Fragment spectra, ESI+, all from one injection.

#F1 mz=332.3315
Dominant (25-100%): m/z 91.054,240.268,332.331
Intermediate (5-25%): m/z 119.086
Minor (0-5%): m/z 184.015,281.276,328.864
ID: Main product ions: 240.268 C16H34N+, 119.086 C9H11+, 91.054 C7H7+. Benzyl-dimethyl-tetradecylammonium, CCCCCCCCCCCCCC[N+](C)(C)Cc1ccccc1 or a close isomer (C23H42N, [M]+). Class: Benzene and substituted derivatives. tR 6.6 min.
Candidates for C23H42N [M]+, with the chance of each: Benzyl-dimethyl-tetradecylammonium, CCCCCCCCCCCCCC[N+](C)(C)Cc1ccccc1, p=0.97; other, p=0.03

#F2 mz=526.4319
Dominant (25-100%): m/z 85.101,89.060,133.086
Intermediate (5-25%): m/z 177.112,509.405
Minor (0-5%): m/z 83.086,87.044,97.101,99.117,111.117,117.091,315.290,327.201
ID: Fragment formulas: 509.405 C27H57O8+, 85.101 C6H13+. C27H60NO8+; most likely C27H56O8 as [M+NH4]+. No structure assigned. Class: Organooxygen compounds. tR 6.6 min.
Candidates for C27H56O8 [M+NH4]+, with the chance of each: CCCCCCCCCCCCCOCCOCCOCCOCCOCCOCCOCCO, p=0.19; CCCCCCCCCCCC(C)OCCOCCOCCOCCOCCOCCOCCO (in silico), p=0.10; other, p=0.71

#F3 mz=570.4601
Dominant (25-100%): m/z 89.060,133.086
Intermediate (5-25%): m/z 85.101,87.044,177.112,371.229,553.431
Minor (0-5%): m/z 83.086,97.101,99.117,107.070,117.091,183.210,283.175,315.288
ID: Peaks explained: 133.086 C6H13O3+, 89.060 C4H9O2+. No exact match. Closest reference: Polidocanol, CCCCCCCCCCCCOCCOCCOCCOCCOCCOCCOCCOCCOCCO ([M+NH4]+ 600.4681), shifted by -30.0106 (-CH2O). Likely C29H60O9, observed as [M+NH4]+. The link is tentative. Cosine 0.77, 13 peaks. tR 6.6 min.

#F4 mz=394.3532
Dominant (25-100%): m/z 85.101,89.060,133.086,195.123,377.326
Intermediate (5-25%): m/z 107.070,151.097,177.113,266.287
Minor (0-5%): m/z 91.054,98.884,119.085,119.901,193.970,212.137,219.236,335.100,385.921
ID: Fragments: 377.326 C21H45O5+, 195.123 C8H19O5+, 85.101 C6H13+. C21H48NO5+; most likely C21H44O5 as [M+NH4]+. No structure assigned. Class: Organooxygen compounds. tR 6.7 min.
Candidates for C21H44O5 [M+NH4]+, with the chance of each: 2-[2-[2-(2-tridecoxyethoxy)ethoxy]ethoxy]ethanol, CCCCCCCCCCCCCOCCOCCOCCOCCO, p=0.13; 2-[2-[2-(2-tridecan-7-yloxyethoxy)ethoxy]ethoxy]ethanol, CCCCCCC(CCCCCC)OCCOCCOCCOCCO, p=0.06; CCCCCCCCCCCC(C)OCCOCCOCCOCCO (in silico), p=0.04; other, p=0.77

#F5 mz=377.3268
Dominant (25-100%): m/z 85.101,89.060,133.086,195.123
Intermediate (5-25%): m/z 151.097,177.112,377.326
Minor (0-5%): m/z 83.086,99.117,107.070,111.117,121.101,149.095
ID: Fragment formulas: 195.123 C8H19O5+, 151.097 C6H15O4+, 85.101 C6H13+. The ion is C21H45O5+. Class: Organooxygen compounds. tR 6.7 min.

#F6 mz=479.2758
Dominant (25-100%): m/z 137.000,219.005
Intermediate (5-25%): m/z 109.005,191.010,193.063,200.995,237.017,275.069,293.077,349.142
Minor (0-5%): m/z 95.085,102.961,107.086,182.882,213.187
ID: No confident match or formula. tR 6.7 min.

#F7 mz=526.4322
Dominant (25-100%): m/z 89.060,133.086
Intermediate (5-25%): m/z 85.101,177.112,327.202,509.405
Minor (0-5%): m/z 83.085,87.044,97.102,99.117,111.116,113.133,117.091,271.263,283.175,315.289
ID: Fragment formulas: 509.405 C27H57O8+, 327.202 C14H31O8+, 97.102 C7H13+, 85.101 C6H13+. C27H60NO8+; most likely C27H56O8 as [M+NH4]+. No structure assigned. Class: Organooxygen compounds. tR 6.7 min.
Candidates for C27H56O8 [M+NH4]+, with the chance of each: CCCCCCCCCCCCCOCCOCCOCCOCCOCCOCCOCCO, p=0.19; CCCCCCCCCCCC(C)OCCOCCOCCOCCOCCOCCOCCO (in silico), p=0.10; other, p=0.71

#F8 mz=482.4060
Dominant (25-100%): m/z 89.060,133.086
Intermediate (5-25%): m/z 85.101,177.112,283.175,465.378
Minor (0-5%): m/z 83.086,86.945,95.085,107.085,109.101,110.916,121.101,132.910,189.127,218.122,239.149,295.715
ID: Peaks explained: 465.378 C25H53O7+, 283.175 C12H27O7+, 109.101 C8H13+, 85.101 C6H13+. C25H56NO7+; most likely C25H52O7 as [M+NH4]+. No structure assigned. Class: Organooxygen compounds. tR 6.7 min.
Candidates for C25H52O7 [M+NH4]+, with the chance of each: CCCCCCCCCCCCCOCCOCCOCCOCCOCCOCCO, p=0.30; CC(C)CCCCCCCCCCOCCOCCOCCOCCOCCOCCO, p=0.09; other, p=0.61

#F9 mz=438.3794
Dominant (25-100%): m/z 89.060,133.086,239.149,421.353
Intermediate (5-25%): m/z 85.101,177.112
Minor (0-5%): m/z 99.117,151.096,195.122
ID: Assigned ions: 421.353 C23H49O6+, 239.149 C10H23O6+, 151.096 C6H15O4+, 85.101 C6H13+. C23H52NO6+; most likely C23H48O6 as [M+NH4]+. No structure assigned. Class: Organooxygen compounds. tR 6.7 min.
Candidates for C23H48O6 [M+NH4]+, with the chance of each: 2-[2-[2-[2-(2-tridecoxyethoxy)ethoxy]ethoxy]ethoxy]ethanol, CCCCCCCCCCCCCOCCOCCOCCOCCOCCO, p=0.30; other, p=0.70

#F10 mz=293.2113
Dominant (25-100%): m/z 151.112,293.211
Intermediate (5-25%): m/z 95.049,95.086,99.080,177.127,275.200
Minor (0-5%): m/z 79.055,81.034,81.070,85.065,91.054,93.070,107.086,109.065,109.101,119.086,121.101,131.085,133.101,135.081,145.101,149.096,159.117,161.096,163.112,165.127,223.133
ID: Peaks explained: 275.200 C18H27O2+, 177.127 C12H17O+, 151.112 C10H15O+, 95.049 C6H7O+. The ion is C18H29O3+. tR 6.7 min.

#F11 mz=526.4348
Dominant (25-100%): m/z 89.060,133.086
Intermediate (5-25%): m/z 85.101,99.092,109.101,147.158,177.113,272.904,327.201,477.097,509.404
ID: Fragment formulas: 509.404 C27H57O8+, 327.201 C14H31O8+, 109.101 C8H13+, 85.101 C6H13+. C27H60NO8+; most likely C27H56O8 as [M+NH4]+. No structure assigned. tR 6.7 min.
Candidates for C27H56O8 [M+NH4]+, with the chance of each: CCCCCCCCCCCCCOCCOCCOCCOCCOCCOCCOCCO, p=0.19; CCCCCCCCCCCC(C)OCCOCCOCCOCCOCCOCCOCCO (in silico), p=0.10; other, p=0.71

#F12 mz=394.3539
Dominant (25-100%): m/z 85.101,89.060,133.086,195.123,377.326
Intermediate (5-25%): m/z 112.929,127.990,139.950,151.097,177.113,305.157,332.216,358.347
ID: Peaks explained: 377.326 C21H45O5+, 195.123 C8H19O5+, 151.097 C6H15O4+, 85.101 C6H13+. C21H48NO5+; most likely C21H44O5 as [M+NH4]+. No structure assigned. Class: Organooxygen compounds. tR 6.8 min.
Candidates for C21H44O5 [M+NH4]+, with the chance of each: 2-[2-[2-(2-tridecoxyethoxy)ethoxy]ethoxy]ethanol, CCCCCCCCCCCCCOCCOCCOCCOCCO, p=0.13; 2-[2-[2-(2-tridecan-7-yloxyethoxy)ethoxy]ethoxy]ethanol, CCCCCCC(CCCCCC)OCCOCCOCCOCCO, p=0.06; CCCCCCCCCCCC(C)OCCOCCOCCOCCO (in silico), p=0.04; other, p=0.77

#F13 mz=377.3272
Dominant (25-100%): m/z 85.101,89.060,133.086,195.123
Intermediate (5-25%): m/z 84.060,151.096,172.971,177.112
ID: Fragments: 195.123 C8H19O5+, 85.101 C6H13+. C21H45O5+; most likely C21H44O5 as [M+H]+. No structure assigned. Class: Organooxygen compounds. tR 6.8 min.
Candidates for C21H44O5 [M+H]+, with the chance of each: 2-[2-[2-(2-tridecoxyethoxy)ethoxy]ethoxy]ethanol, CCCCCCCCCCCCCOCCOCCOCCOCCO, p=0.43; 2-[2-[2-[2-(11-methyldodecoxy)ethoxy]ethoxy]ethoxy]ethanol, CC(C)CCCCCCCCCCOCCOCCOCCOCCO, p=0.05; other, p=0.52

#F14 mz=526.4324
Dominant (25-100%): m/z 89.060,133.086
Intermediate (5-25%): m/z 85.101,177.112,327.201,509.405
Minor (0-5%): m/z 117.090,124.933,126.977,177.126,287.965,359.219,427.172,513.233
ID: Main product ions: 509.405 C27H57O8+, 327.201 C14H31O8+, 85.101 C6H13+. C27H60NO8+; most likely C27H56O8 as [M+NH4]+. No structure assigned. Class: Organooxygen compounds. tR 6.8 min.
Candidates for C27H56O8 [M+NH4]+, with the chance of each: CCCCCCCCCCCCCOCCOCCOCCOCCOCCOCCOCCO, p=0.19; CCCCCCCCCCCC(C)OCCOCCOCCOCCOCCOCCOCCO (in silico), p=0.10; other, p=0.71

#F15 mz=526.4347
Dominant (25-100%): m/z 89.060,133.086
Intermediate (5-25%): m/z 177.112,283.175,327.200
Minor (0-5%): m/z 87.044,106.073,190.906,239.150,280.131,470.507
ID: Peaks explained: 327.200 C14H31O8+, 283.175 C12H27O7+, 87.044 C4H7O2+. C27H60NO8+; most likely C27H56O8 as [M+NH4]+. No structure assigned. Class: Organooxygen compounds. tR 6.8 min.
Candidates for C27H56O8 [M+NH4]+, with the chance of each: CCCCCCCCCCCCCOCCOCCOCCOCCOCCOCCOCCO, p=0.19; CCCCCCCCCCCC(C)OCCOCCOCCOCCOCCOCCOCCO (in silico), p=0.10; other, p=0.71

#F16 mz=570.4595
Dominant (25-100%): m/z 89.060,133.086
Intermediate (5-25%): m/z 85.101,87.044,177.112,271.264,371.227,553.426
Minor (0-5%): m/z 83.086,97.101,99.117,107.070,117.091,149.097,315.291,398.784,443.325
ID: Fragments: 371.227 C16H35O9+, 177.112 C8H17O4+, 133.086 C6H13O3+, 89.060 C4H9O2+, 87.044 C4H7O2+, 85.101 C6H13+. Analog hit: Polidocanol | CCCCCCCCCCCCOCCOCCOCCOCCOCCOCCOCCOCCOCCO | [M+NH4]+ | delta -30.0106 | -CH2O. So [M+NH4]+ of C29H60O9. The scaffold is a hypothesis. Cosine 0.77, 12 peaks. tR 6.9 min.

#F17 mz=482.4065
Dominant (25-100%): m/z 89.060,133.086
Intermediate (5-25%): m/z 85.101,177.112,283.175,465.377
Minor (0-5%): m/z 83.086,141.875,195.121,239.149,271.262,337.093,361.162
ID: Assigned ions: 465.377 C25H53O7+, 283.175 C12H27O7+, 85.101 C6H13+. C25H56NO7+; most likely C25H52O7 as [M+NH4]+. No structure assigned. Class: Organooxygen compounds. tR 6.9 min.
Candidates for C25H52O7 [M+NH4]+, with the chance of each: CCCCCCCCCCCCCOCCOCCOCCOCCOCCOCCO, p=0.30; CC(C)CCCCCCCCCCOCCOCCOCCOCCOCCOCCO, p=0.09; other, p=0.61

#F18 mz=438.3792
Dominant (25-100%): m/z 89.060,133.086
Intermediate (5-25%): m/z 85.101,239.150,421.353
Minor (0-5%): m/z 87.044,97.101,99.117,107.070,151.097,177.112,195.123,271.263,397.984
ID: Fragment formulas: 421.353 C23H49O6+, 239.150 C10H23O6+, 85.101 C6H13+. C23H52NO6+; most likely C23H48O6 as [M+NH4]+. No structure assigned. tR 6.9 min.
Candidates for C23H48O6 [M+NH4]+, with the chance of each: 2-[2-[2-[2-(2-tridecoxyethoxy)ethoxy]ethoxy]ethoxy]ethanol, CCCCCCCCCCCCCOCCOCCOCCOCCOCCO, p=0.30; other, p=0.70

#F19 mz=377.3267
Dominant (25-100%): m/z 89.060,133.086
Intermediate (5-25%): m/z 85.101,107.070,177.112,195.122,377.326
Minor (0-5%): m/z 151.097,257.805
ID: Fragments: 195.122 C8H19O5+, 107.070 C4H11O3+, 85.101 C6H13+. The ion is C21H45O5+. Class: Organooxygen compounds. tR 7.0 min.

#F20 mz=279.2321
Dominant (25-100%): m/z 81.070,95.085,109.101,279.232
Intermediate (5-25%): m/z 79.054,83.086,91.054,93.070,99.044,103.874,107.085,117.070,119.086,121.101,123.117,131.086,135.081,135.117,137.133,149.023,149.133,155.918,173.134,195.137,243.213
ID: Fragment formulas: 123.117 C9H15+, 109.101 C8H13+, 95.085 C7H11+, 81.070 C6H9+. The ion is C18H31O2+. Class: Fatty Acyls. tR 7.1 min.

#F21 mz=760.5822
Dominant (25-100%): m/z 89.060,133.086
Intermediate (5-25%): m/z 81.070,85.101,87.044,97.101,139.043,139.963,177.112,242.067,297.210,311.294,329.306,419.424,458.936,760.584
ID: Main product ions: 133.086 C6H13O3+, 89.060 C4H9O2+. C38H82NO13+; most likely C38H78O13 as [M+NH4]+. No structure assigned. Class: Organooxygen compounds. tR 7.1 min.
Candidates for C38H78O13 [M+NH4]+, with the chance of each: CCCCCCCCCCCCCCOCCOCCOCCOCCOCCOCCOCCOCCOCCOCCOCCOCCO, p=0.30; other, p=0.70

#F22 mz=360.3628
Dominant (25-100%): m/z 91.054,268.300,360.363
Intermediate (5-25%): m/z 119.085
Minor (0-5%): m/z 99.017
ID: Fragments: 268.300 C18H38N+, 91.054 C7H7+. Cetalkonium, CCCCCCCCCCCCCCCC[N+](C)(C)Cc1ccccc1 or a close isomer (C25H46N, [M]+). tR 7.2 min.
Candidates for C25H46N [M]+, with the chance of each: Cetalkonium, CCCCCCCCCCCCCCCC[N+](C)(C)Cc1ccccc1, p=0.97; other, p=0.03

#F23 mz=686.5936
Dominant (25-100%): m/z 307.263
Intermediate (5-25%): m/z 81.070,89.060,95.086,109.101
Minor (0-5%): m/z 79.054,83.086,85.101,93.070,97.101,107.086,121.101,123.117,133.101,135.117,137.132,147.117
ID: Assigned ions: 307.263 C20H35O2+, 109.101 C8H13+, 95.086 C7H11+, 93.070 C7H9+, 83.086 C6H11+, 81.070 C6H9+. Precursor ion composition C40H80NO7+; no structure assigned. tR 8.3 min.

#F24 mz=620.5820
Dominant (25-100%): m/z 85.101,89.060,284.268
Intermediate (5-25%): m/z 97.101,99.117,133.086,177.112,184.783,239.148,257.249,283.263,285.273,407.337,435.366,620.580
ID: Peaks explained: 407.337 C22H47O6+, 85.101 C6H13+. C36H78NO6+; most likely C36H74O6 as [M+NH4]+. No structure assigned. tR 9.3 min.
Candidates for C36H74O6 [M+NH4]+, with the chance of each: CCCCCCCCCCCCCCCCCCCCCCCCCCOCCOCCOCCOCCOCCO (in silico), p=0.06; CCCCCCCCCCCCCCOCCOCCOCCOCCOCCOCCCCCCCCCCCC (in silico), p=0.06; other, p=0.88

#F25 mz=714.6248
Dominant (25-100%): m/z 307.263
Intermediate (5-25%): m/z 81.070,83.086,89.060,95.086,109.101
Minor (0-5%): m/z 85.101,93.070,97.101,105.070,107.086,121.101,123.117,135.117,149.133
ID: Main product ions: 307.263 C20H35O2+, 95.086 C7H11+, 81.070 C6H9+. The ion is best explained as C42H84NO7+. tR 9.4 min.

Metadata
Species named by the depositors: Homo sapiens
Mass spectrometer: Q Exactive
Preparation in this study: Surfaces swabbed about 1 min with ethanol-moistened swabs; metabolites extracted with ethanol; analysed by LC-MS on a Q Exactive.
Setting: house
Extract: ethanol
Material: surface swab
Study: Homechem LCMS data
